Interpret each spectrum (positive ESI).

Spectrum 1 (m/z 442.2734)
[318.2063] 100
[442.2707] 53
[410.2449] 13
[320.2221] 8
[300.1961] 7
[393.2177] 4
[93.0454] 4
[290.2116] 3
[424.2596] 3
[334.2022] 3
No annotation. Retention time: 3500 s.

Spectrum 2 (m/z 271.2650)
[271.2632] 100 <C17H35O2+ precursor>
[57.0710] 52 <C4H9+>
[103.0759] 39 <C5H11O2+>
[71.0864] 27 <C5H11+>
[117.0914] 18 <C6H13O2+>
[85.1018] 17 <C6H13+>
[69.0710] 15 <C5H9+>
[83.0866] 15 <C6H11+>
[97.1022] 13 <C7H13+>
[55.0555] 11 <C4H7+>
Ion C17H35O2+, likely [M+H]+ of C17H34O2; structure open. Likely class: Fatty Acyls. Confidence 0.98. Retention time: 3500 s.
Ranked candidates for C17H34O2 [M+H]+: Methyl hexadecanoate, CCCCCCCCCCCCCCCC(=O)OC (38%); other (62%)

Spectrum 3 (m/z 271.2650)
[271.2631] 100 <C17H35O2+ precursor>
[57.0710] 68 <C4H9+>
[103.0759] 45 <C5H11O2+>
[71.0865] 35 <C5H11+>
[69.0708] 25 <C5H9+>
[117.0915] 23 <C6H13O2+>
[83.0863] 20 <C6H11+>
[85.1020] 15 <C6H13+>
[55.0553] 14 <C4H7+>
[97.1019] 14 <C7H13+>
Ion C17H35O2+, likely [M+H]+ of C17H34O2; structure open. Likely class: Fatty Acyls. Confidence 0.98. Retention time: 3502 s.
Ranked candidates for C17H34O2 [M+H]+: Methyl hexadecanoate, CCCCCCCCCCCCCCCC(=O)OC (38%); other (62%)

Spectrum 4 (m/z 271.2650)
[271.2633] 100 <C17H35O2+ precursor>
[57.0710] 65 <C4H9+>
[103.0759] 42 <C5H11O2+>
[71.0865] 37 <C5H11+>
[117.0915] 26 <C6H13O2+>
[69.0709] 24 <C5H9+>
[85.1021] 21 <C6H13+>
[83.0864] 20 <C6H11+>
[97.1018] 16 <C7H13+>
[55.0553] 15 <C4H7+>
Ion C17H35O2+, likely [M+H]+ of C17H34O2; structure open. Likely class: Fatty Acyls. Confidence 0.98. Retention time: 3505 s.
Ranked candidates for C17H34O2 [M+H]+: Methyl hexadecanoate, CCCCCCCCCCCCCCCC(=O)OC (38%); other (62%)

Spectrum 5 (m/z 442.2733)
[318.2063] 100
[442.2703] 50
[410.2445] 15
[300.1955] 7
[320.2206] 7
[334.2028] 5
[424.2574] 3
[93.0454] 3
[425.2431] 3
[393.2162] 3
No confident match or formula. Retention time: 3507 s.

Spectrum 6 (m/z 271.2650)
[271.2633] 100 <C17H35O2+ precursor>
[57.0710] 59 <C4H9+>
[103.0760] 37 <C5H11O2+>
[71.0865] 31 <C5H11+>
[117.0915] 22 <C6H13O2+>
[69.0709] 22 <C5H9+>
[83.0862] 19 <C6H11+>
[85.1020] 13 <C6H13+>
[97.1020] 13 <C7H13+>
[55.0552] 11 <C4H7+>
Ion C17H35O2+, likely [M+H]+ of C17H34O2; structure open. Confidence 0.98. Retention time: 3507 s.
Ranked candidates for C17H34O2 [M+H]+: Methyl hexadecanoate, CCCCCCCCCCCCCCCC(=O)OC (38%); other (62%)

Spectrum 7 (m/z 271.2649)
[271.2631] 100 <C17H35O2+ precursor>
[57.0710] 53 <C4H9+>
[103.0760] 40 <C5H11O2+>
[71.0865] 33 <C5H11+>
[117.0915] 22 <C6H13O2+>
[83.0863] 22 <C6H11+>
[69.0709] 22 <C5H9+>
[85.1020] 18 <C6H13+>
[97.1020] 16 <C7H13+>
[55.0553] 12 <C4H7+>
Ion C17H35O2+, likely [M+H]+ of C17H34O2; structure open. Likely class: Fatty Acyls. Confidence 0.99. Retention time: 3510 s.
Ranked candidates for C17H34O2 [M+H]+: Methyl hexadecanoate, CCCCCCCCCCCCCCCC(=O)OC (38%); other (62%)

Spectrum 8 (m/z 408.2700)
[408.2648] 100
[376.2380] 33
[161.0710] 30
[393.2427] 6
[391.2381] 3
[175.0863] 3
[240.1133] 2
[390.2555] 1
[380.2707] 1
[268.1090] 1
No confident match or formula. Retention time: 3510 s.

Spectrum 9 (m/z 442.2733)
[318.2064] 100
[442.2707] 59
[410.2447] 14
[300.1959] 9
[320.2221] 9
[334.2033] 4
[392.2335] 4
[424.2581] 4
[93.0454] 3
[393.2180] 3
No confident match or formula. Retention time: 3511 s.

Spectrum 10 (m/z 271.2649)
[271.2631] 100 <C17H35O2+ precursor>
[57.0710] 71 <C4H9+>
[103.0759] 45 <C5H11O2+>
[117.0913] 34 <C6H13O2+>
[71.0865] 33 <C5H11+>
[69.0708] 26 <C5H9+>
[83.0863] 23 <C6H11+>
[85.1020] 20 <C6H13+>
[97.1019] 17 <C7H13+>
[211.1887] 15
Ion C17H35O2+, likely [M+H]+ of C17H34O2; structure open. Likely class: Fatty Acyls. Confidence 0.97. Retention time: 3514 s.
Ranked candidates for C17H34O2 [M+H]+: Methyl hexadecanoate, CCCCCCCCCCCCCCCC(=O)OC (38%); other (62%)

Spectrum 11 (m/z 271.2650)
[271.2632] 100 <C17H35O2+ precursor>
[57.0710] 53 <C4H9+>
[103.0760] 36 <C5H11O2+>
[71.0865] 27 <C5H11+>
[83.0864] 23 <C6H11+>
[69.0708] 21 <C5H9+>
[97.1021] 18 <C7H13+>
[117.0914] 16 <C6H13O2+>
[85.1021] 16 <C6H13+>
[81.0705] 12 <C6H9+>
Ion C17H35O2+, likely [M+H]+ of C17H34O2; structure open. Likely class: Fatty Acyls. Confidence 0.98. Retention time: 3517 s.
Ranked candidates for C17H34O2 [M+H]+: Methyl hexadecanoate, CCCCCCCCCCCCCCCC(=O)OC (38%); other (62%)

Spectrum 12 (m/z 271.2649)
[271.2632] 100 <C17H35O2+ precursor>
[57.0710] 53 <C4H9+>
[103.0761] 31 <C5H11O2+>
[71.0865] 29 <C5H11+>
[69.0709] 22 <C5H9+>
[83.0863] 22 <C6H11+>
[117.0914] 21 <C6H13O2+>
[97.1019] 14 <C7H13+>
[85.1021] 13 <C6H13+>
[95.0864] 12 <C7H11+>
Ion C17H35O2+, likely [M+H]+ of C17H34O2; structure open. Likely class: Fatty Acyls. Confidence 0.98. Retention time: 3520 s.
Ranked candidates for C17H34O2 [M+H]+: Methyl hexadecanoate, CCCCCCCCCCCCCCCC(=O)OC (38%); other (62%)

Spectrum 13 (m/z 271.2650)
[271.2631] 100 <C17H35O2+ precursor>
[57.0710] 52 <C4H9+>
[103.0760] 32 <C5H11O2+>
[71.0865] 30 <C5H11+>
[117.0916] 23 <C6H13O2+>
[69.0709] 22 <C5H9+>
[83.0865] 20 <C6H11+>
[85.1019] 16 <C6H13+>
[97.1021] 14 <C7H13+>
[95.0862] 12 <C7H11+>
Ion C17H35O2+, likely [M+H]+ of C17H34O2; structure open. Likely class: Fatty Acyls. Confidence 0.97. Retention time: 3522 s.
Ranked candidates for C17H34O2 [M+H]+: Methyl hexadecanoate, CCCCCCCCCCCCCCCC(=O)OC (38%); other (62%)

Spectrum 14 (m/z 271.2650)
[271.2632] 100 <C17H35O2+ precursor>
[57.0710] 63 <C4H9+>
[71.0865] 35 <C5H11+>
[103.0759] 31 <C5H11O2+>
[85.1019] 25 <C6H13+>
[69.0709] 23 <C5H9+>
[117.0916] 20 <C6H13O2+>
[97.1019] 18 <C7H13+>
[83.0864] 17 <C6H11+>
[81.0707] 13 <C6H9+>
Ion C17H35O2+, likely [M+H]+ of C17H34O2; structure open. Likely class: Fatty Acyls. Confidence 0.98. Retention time: 3525 s.
Ranked candidates for C17H34O2 [M+H]+: Methyl hexadecanoate, CCCCCCCCCCCCCCCC(=O)OC (38%); other (62%)

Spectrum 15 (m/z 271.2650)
[271.2634] 100 <C17H35O2+ precursor>
[57.0710] 66 <C4H9+>
[71.0865] 33 <C5H11+>
[103.0761] 32 <C5H11O2+>
[117.0916] 23 <C6H13O2+>
[69.0709] 22 <C5H9+>
[83.0864] 21 <C6H11+>
[85.1020] 18 <C6H13+>
[97.1020] 16 <C7H13+>
[55.0553] 13 <C4H7+>
Ion C17H35O2+, likely [M+H]+ of C17H34O2; structure open. Confidence 0.97. Retention time: 3527 s.
Ranked candidates for C17H34O2 [M+H]+: Methyl hexadecanoate, CCCCCCCCCCCCCCCC(=O)OC (37%); other (63%)

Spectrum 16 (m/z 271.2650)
[271.2632] 100 <C17H35O2+ precursor>
[57.0710] 52 <C4H9+>
[103.0760] 38 <C5H11O2+>
[71.0865] 23 <C5H11+>
[83.0866] 22 <C6H11+>
[117.0915] 21 <C6H13O2+>
[69.0707] 19 <C5H9+>
[97.1020] 18 <C7H13+>
[85.1019] 16 <C6H13+>
[95.0863] 13 <C7H11+>
Ion C17H35O2+, likely [M+H]+ of C17H34O2; structure open. Likely class: Fatty Acyls. Confidence 0.98. Retention time: 3528 s.
Ranked candidates for C17H34O2 [M+H]+: Methyl hexadecanoate, CCCCCCCCCCCCCCCC(=O)OC (38%); other (62%)

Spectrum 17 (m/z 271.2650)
[271.2632] 100 <C17H35O2+ precursor>
[57.0710] 59 <C4H9+>
[103.0760] 44 <C5H11O2+>
[71.0865] 35 <C5H11+>
[83.0865] 22 <C6H11+>
[69.0710] 22 <C5H9+>
[117.0916] 20 <C6H13O2+>
[85.1021] 17 <C6H13+>
[55.0553] 11 <C4H7+>
[97.1016] 11 <C7H13+>
Ion C17H35O2+, likely [M+H]+ of C17H34O2; structure open. Likely class: Fatty Acyls. Confidence 0.98. Retention time: 3533 s.
Ranked candidates for C17H34O2 [M+H]+: Methyl hexadecanoate, CCCCCCCCCCCCCCCC(=O)OC (38%); other (62%)

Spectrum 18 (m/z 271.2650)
[271.2632] 100 <C17H35O2+ precursor>
[57.0710] 57 <C4H9+>
[103.0760] 40 <C5H11O2+>
[71.0865] 29 <C5H11+>
[117.0915] 22 <C6H13O2+>
[69.0710] 22 <C5H9+>
[83.0863] 17 <C6H11+>
[97.1018] 14 <C7H13+>
[85.1021] 11 <C6H13+>
[55.0553] 11 <C4H7+>
Ion C17H35O2+, likely [M+H]+ of C17H34O2; structure open. Confidence 0.98. Retention time: 3534 s.
Ranked candidates for C17H34O2 [M+H]+: Methyl hexadecanoate, CCCCCCCCCCCCCCCC(=O)OC (38%); other (62%)

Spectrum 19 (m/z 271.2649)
[271.2631] 100 <C17H35O2+ precursor>
[57.0710] 64 <C4H9+>
[103.0759] 40 <C5H11O2+>
[71.0865] 31 <C5H11+>
[117.0914] 24 <C6H13O2+>
[69.0708] 17 <C5H9+>
[83.0864] 16 <C6H11+>
[85.1019] 16 <C6H13+>
[97.1021] 15 <C7H13+>
[55.0553] 11 <C4H7+>
Ion C17H35O2+, likely [M+H]+ of C17H34O2; structure open. Likely class: Fatty Acyls. Confidence 0.98. Retention time: 3536 s.
Ranked candidates for C17H34O2 [M+H]+: Methyl hexadecanoate, CCCCCCCCCCCCCCCC(=O)OC (38%); other (62%)

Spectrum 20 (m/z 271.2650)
[271.2632] 100 <C17H35O2+ precursor>
[57.0710] 50 <C4H9+>
[103.0758] 39 <C5H11O2+>
[71.0865] 38 <C5H11+>
[69.0708] 27 <C5H9+>
[117.0914] 23 <C6H13O2+>
[83.0862] 22 <C6H11+>
[85.1021] 21 <C6H13+>
[97.1017] 15 <C7H13+>
[55.0553] 13 <C4H7+>
Ion C17H35O2+, likely [M+H]+ of C17H34O2; structure open. Likely class: Fatty Acyls. Confidence 0.98. Retention time: 3539 s.
Ranked candidates for C17H34O2 [M+H]+: Methyl hexadecanoate, CCCCCCCCCCCCCCCC(=O)OC (38%); other (62%)

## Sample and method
Sample origin: Streptomyces coelicolor
Acquired on: Diones UltiMate 3000
Preparation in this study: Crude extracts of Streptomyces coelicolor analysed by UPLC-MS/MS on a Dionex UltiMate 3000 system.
Study: Streptomyces data August 2019
